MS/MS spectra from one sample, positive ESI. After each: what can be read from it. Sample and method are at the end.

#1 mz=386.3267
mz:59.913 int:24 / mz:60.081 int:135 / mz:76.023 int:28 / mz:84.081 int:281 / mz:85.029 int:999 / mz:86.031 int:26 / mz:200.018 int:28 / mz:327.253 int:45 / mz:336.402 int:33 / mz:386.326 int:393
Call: CAR 15:0, C22H43NO4, [M+H]+; acylcarnitine by its class-specific fragments. Branching and the place of the chain on the backbone are not determined. Observed at 6.1 min.
Peak assignments: m/z 386.326 C22H44NO4+ (precursor); m/z 327.253 C19H35O4+ (C3H9N lost); m/z 85.029 C4H5O2+; m/z 84.081 C5H10N+; m/z 60.081 C3H10N+

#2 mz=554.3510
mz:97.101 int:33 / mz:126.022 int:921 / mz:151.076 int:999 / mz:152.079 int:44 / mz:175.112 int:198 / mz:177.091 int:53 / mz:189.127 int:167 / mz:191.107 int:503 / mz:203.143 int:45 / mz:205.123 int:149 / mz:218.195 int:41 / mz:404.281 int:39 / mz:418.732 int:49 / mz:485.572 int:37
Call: Likely formula C30H51NO6S ([M+H]+, ion C30H52NO6S+). Likely class: Prenol lipids. (p = 0.97). Observed at 6.9 min.
Candidates for C30H51NO6S [M+H]+, with the chance of each: 0.21 Cc1c(O)cc2c(c1C)OC(C)(CCCC(C)CCCC(C)CCCC(C)C(=O)NCCS(=O)(=O)O)CC2 (in silico); 0.79 other
Peak assignments: m/z 218.195 C12H28NS+; m/z 205.123 C13H17O2+; m/z 203.143 C14H19O+; m/z 191.107 C12H15O2+; m/z 189.127 C13H17O+; m/z 177.091 C11H13O2+; m/z 175.112 C12H15O+; m/z 151.076 C9H11O2+; m/z 126.022 C2H8NO3S+

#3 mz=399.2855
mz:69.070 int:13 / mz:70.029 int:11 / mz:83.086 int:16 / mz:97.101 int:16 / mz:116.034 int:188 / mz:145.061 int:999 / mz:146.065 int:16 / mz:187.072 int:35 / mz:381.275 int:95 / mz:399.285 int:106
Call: The ion is C21H39N2O5+. Likely class: Carboxylic acids and derivatives. (p = 0.92). Observed at 6.0 min.
Peak assignments: m/z 399.285 C21H39N2O5+ (precursor); m/z 381.275 C21H37N2O4+ (H2O lost); m/z 145.061 C5H9N2O3+; m/z 116.034 C4H6NO3+

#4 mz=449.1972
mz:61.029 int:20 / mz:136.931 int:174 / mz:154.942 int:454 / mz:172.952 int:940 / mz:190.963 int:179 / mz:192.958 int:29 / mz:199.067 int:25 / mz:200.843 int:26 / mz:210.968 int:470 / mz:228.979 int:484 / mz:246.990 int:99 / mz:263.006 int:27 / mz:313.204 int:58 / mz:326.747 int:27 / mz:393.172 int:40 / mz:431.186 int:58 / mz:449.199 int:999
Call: Unassigned. Observed at 6.2 min.

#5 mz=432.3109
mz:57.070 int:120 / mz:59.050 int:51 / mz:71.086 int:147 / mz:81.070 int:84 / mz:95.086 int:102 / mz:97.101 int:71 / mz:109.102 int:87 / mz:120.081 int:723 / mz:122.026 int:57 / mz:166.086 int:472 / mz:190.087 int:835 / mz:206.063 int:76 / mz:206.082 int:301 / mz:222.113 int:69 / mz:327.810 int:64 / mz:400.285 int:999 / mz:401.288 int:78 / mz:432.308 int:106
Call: The ion is C26H42NO4+. Likely class: Carboxylic acids and derivatives. (p = 1.00). Observed at 8.7 min.
Peak assignments: m/z 432.308 C26H42NO4+ (precursor); m/z 400.285 C25H38NO3+ (CH4O lost); m/z 222.113 C12H16NO3+; m/z 206.082 C11H12NO3+; m/z 190.087 C11H12NO2+; m/z 166.086 C9H12NO2+; m/z 120.081 C8H10N+; m/z 109.102 C8H13+; m/z 97.101 C7H13+; m/z 95.086 C7H11+; m/z 81.070 C6H9+; m/z 71.086 C5H11+; m/z 59.050 C3H7O+; m/z 57.070 C4H9+

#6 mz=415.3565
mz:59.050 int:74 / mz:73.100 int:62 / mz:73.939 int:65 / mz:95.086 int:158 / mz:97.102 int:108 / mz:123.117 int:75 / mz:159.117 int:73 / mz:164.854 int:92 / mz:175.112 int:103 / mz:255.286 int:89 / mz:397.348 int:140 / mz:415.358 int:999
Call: The ion is C28H47O2+. (p = 0.93). Observed at 9.0 min.
Peak assignments: m/z 415.358 C28H47O2+ (precursor); m/z 397.348 C28H45O+ (H2O lost); m/z 175.112 C12H15O+; m/z 159.117 C12H15+; m/z 123.117 C9H15+; m/z 97.102 C7H13+; m/z 95.086 C7H11+; m/z 59.050 C3H7O+

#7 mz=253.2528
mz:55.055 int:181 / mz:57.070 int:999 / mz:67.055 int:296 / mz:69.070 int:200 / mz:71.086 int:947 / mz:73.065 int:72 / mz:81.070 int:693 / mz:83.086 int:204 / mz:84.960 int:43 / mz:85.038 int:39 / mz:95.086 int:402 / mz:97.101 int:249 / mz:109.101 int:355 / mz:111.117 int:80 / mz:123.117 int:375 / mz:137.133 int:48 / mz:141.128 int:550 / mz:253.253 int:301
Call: The ion is C17H33O+. Likely class: Fatty Acyls. (p = 1.00). Observed at 7.2 min.
Peak assignments: m/z 253.253 C17H33O+ (precursor); m/z 141.128 C9H17O+; m/z 137.133 C10H17+; m/z 123.117 C9H15+; m/z 111.117 C8H15+; m/z 109.101 C8H13+; m/z 97.101 C7H13+; m/z 95.086 C7H11+; m/z 83.086 C6H11+; m/z 81.070 C6H9+; m/z 73.065 C4H9O+; m/z 71.086 C5H11+; m/z 69.070 C5H9+; m/z 67.055 C5H7+; m/z 57.070 C4H9+; m/z 55.055 C4H7+

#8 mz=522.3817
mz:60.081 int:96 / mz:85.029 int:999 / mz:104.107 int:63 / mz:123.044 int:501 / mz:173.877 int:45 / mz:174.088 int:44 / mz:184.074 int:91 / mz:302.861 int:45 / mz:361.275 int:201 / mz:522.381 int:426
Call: The ion is C30H52NO6+. Likely class: Fatty Acyls. (p = 0.99). Observed at 5.7 min.
Peak assignments: m/z 522.381 C30H52NO6+ (precursor); m/z 361.275 C23H37O3+; m/z 123.044 C7H7O2+; m/z 104.107 C5H14NO+; m/z 85.029 C4H5O2+; m/z 60.081 C3H10N+

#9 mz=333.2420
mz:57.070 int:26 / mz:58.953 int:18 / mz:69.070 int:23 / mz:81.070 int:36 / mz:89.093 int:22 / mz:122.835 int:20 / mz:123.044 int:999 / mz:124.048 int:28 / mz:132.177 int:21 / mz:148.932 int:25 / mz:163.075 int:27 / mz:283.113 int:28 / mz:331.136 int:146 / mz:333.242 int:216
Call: The ion is C21H33O3+. (p = 0.99). Observed at 6.3 min.
Peak assignments: m/z 333.242 C21H33O3+ (precursor); m/z 123.044 C7H7O2+

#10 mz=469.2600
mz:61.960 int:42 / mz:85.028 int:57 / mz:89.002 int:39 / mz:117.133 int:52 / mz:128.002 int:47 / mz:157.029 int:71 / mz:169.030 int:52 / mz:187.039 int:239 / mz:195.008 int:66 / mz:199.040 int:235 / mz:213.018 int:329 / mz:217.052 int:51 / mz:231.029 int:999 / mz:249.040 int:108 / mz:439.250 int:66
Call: No annotation. Observed at 6.3 min.

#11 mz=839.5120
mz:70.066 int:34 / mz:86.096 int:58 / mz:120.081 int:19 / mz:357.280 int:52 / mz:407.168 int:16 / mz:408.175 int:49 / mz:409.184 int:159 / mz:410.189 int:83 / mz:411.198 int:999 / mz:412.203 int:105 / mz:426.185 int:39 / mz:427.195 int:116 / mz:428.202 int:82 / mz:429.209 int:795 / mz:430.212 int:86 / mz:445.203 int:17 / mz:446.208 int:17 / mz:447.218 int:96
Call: Not annotated. Observed at 5.7 min.

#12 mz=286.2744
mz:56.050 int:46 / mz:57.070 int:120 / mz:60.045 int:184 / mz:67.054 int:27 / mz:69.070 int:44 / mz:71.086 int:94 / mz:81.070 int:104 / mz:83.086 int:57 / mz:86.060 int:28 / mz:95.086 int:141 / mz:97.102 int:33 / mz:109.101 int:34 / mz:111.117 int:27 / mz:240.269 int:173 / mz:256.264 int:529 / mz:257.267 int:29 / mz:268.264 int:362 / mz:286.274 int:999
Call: The ion is C17H36NO2+. Likely class: Organooxygen compounds. (p = 1.00). Observed at 5.8 min.
Peak assignments: m/z 286.274 C17H36NO2+ (precursor); m/z 268.264 C17H34NO+ (H2O lost); m/z 256.264 C16H34NO+ (CH2O lost); m/z 240.269 C16H34N+ (CH2O2 lost); m/z 111.117 C8H15+; m/z 109.101 C8H13+; m/z 97.102 C7H13+; m/z 95.086 C7H11+; m/z 86.060 C4H8NO+; m/z 83.086 C6H11+; m/z 81.070 C6H9+; m/z 71.086 C5H11+; m/z 69.070 C5H9+; m/z 67.054 C5H7+; m/z 60.045 C2H6NO+; m/z 57.070 C4H9+; m/z 56.050 C3H6N+

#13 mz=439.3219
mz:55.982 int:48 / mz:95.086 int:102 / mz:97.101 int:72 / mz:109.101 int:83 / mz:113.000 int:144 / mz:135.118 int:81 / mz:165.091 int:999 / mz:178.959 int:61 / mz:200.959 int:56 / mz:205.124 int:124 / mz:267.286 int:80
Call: The ion is C29H43O3+. (p = 1.00). Observed at 6.6 min.
Peak assignments: m/z 165.091 C10H13O2+; m/z 135.118 C10H15+; m/z 109.101 C8H13+; m/z 97.101 C7H13+; m/z 95.086 C7H11+

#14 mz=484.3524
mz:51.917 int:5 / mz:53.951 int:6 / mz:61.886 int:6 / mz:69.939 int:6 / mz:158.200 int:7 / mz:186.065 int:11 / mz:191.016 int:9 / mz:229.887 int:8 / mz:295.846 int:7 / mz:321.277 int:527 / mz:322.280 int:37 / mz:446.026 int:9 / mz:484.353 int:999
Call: Not annotated. Observed at 7.8 min.

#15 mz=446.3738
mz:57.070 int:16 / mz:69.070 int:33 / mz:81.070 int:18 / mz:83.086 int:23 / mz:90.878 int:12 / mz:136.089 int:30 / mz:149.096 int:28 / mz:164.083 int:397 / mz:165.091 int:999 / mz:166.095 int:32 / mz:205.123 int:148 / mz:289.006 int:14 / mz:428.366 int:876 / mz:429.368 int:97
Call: Best formula C27H47N3O2 as [M+H]+; not identified further. Observed at 8.7 min.
Peak assignments: m/z 428.366 C27H46N3O+ (H2O lost); m/z 205.123 C13H17O2+; m/z 165.091 C10H13O2+; m/z 164.083 C10H12O2+•

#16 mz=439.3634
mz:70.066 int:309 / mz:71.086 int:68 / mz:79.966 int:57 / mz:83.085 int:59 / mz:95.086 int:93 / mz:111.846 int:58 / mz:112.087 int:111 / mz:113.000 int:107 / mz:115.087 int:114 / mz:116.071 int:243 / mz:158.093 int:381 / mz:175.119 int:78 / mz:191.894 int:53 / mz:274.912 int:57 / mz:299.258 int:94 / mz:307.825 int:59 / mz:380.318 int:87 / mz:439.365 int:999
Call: Likely formula C24H46N4O3 ([M+H]+, ion C24H47N4O3+). Likely class: Carboxylic acids and derivatives. (p = 0.95). Observed at 6.2 min.
Peak assignments: m/z 439.365 C24H47N4O3+ (precursor); m/z 380.318 C23H42NO3+ (CH5N3 lost); m/z 299.258 C18H35O3+; m/z 175.119 C6H15N4O2+; m/z 158.093 C6H12N3O2+; m/z 116.071 C5H10NO2+; m/z 115.087 C5H11N2O+; m/z 112.087 C5H10N3+; m/z 95.086 C7H11+; m/z 83.085 C6H11+; m/z 71.086 C5H11+; m/z 70.066 C4H8N+

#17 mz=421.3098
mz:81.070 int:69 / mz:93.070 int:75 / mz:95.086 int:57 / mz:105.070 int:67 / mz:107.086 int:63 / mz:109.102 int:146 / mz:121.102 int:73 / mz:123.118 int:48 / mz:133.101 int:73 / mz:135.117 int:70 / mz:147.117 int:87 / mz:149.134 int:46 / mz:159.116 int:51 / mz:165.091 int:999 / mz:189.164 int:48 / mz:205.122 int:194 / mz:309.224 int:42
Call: The ion is C29H41O2+. (p = 0.92). Observed at 8.0 min.
Peak assignments: m/z 205.122 C13H17O2+; m/z 189.164 C14H21+; m/z 165.091 C10H13O2+; m/z 159.116 C12H15+; m/z 147.117 C11H15+; m/z 135.117 C10H15+; m/z 133.101 C10H13+; m/z 123.118 C9H15+; m/z 121.102 C9H13+; m/z 109.102 C8H13+; m/z 107.086 C8H11+; m/z 105.070 C8H9+; m/z 95.086 C7H11+; m/z 93.070 C7H9+; m/z 81.070 C6H9+

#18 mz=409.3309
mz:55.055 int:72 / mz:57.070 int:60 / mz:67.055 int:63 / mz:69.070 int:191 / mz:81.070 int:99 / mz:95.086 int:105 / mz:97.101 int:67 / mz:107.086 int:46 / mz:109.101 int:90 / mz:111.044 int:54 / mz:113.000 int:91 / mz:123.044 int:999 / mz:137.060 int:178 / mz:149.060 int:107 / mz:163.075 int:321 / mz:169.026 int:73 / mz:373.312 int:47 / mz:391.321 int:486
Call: Likely formula C25H44O4 ([M+H]+, ion C25H45O4+). Likely class: Fatty Acyls. (p = 0.98). Observed at 6.8 min.
Peak assignments: m/z 391.321 C25H43O3+ (H2O lost); m/z 373.312 C25H41O2+ (2 H2O lost); m/z 163.075 C10H11O2+; m/z 149.060 C9H9O2+; m/z 137.060 C8H9O2+; m/z 123.044 C7H7O2+; m/z 111.044 C6H7O2+; m/z 109.101 C8H13+; m/z 107.086 C8H11+; m/z 97.101 C7H13+; m/z 95.086 C7H11+; m/z 81.070 C6H9+; m/z 69.070 C5H9+; m/z 67.055 C5H7+; m/z 57.070 C4H9+; m/z 55.055 C4H7+

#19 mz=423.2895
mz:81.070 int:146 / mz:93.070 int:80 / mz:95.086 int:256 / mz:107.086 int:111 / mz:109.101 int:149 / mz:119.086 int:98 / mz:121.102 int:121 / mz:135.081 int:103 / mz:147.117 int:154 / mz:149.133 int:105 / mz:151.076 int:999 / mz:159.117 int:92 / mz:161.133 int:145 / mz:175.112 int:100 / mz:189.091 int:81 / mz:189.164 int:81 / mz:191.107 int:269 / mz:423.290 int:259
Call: The ion is C28H39O3+. (p = 0.99). Observed at 7.5 min.
Peak assignments: m/z 423.290 C28H39O3+ (precursor); m/z 191.107 C12H15O2+; m/z 189.164 C14H21+; m/z 189.091 C12H13O2+; m/z 175.112 C12H15O+; m/z 161.133 C12H17+; m/z 159.117 C12H15+; m/z 151.076 C9H11O2+; m/z 149.133 C11H17+; m/z 147.117 C11H15+; m/z 135.081 C9H11O+; m/z 121.102 C9H13+; m/z 119.086 C9H11+; m/z 109.101 C8H13+; m/z 107.086 C8H11+; m/z 95.086 C7H11+; m/z 93.070 C7H9+; m/z 81.070 C6H9+

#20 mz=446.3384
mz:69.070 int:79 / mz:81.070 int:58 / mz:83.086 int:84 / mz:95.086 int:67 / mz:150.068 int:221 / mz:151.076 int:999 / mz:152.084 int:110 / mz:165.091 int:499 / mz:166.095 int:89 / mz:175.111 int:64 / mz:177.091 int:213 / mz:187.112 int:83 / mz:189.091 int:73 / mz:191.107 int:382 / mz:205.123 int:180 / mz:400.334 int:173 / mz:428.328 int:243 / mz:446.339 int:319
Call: C26H44N3O3+ fits the precursor and fragments; [M+H]+ of C26H43N3O3. Structure not assigned. Observed at 8.2 min.
Peak assignments: m/z 446.339 C26H44N3O3+ (precursor); m/z 428.328 C26H42N3O2+ (H2O lost); m/z 400.334 C25H42N3O+ (CH2O2 lost); m/z 205.123 C13H17O2+; m/z 191.107 C12H15O2+; m/z 189.091 C12H13O2+; m/z 187.112 C13H15O+; m/z 177.091 C11H13O2+; m/z 175.111 C12H15O+; m/z 165.091 C10H13O2+; m/z 152.084 C9H12O2+•; m/z 151.076 C9H11O2+; m/z 150.068 C9H10O2+•; m/z 95.086 C7H11+; m/z 83.086 C6H11+; m/z 81.070 C6H9+; m/z 69.070 C5H9+

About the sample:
Organism or sample type: Mus musculus
Instrument: Q Exactive
This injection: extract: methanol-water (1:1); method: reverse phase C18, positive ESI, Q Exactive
Study: ABX 3D Mouse Plates 1-16
Repository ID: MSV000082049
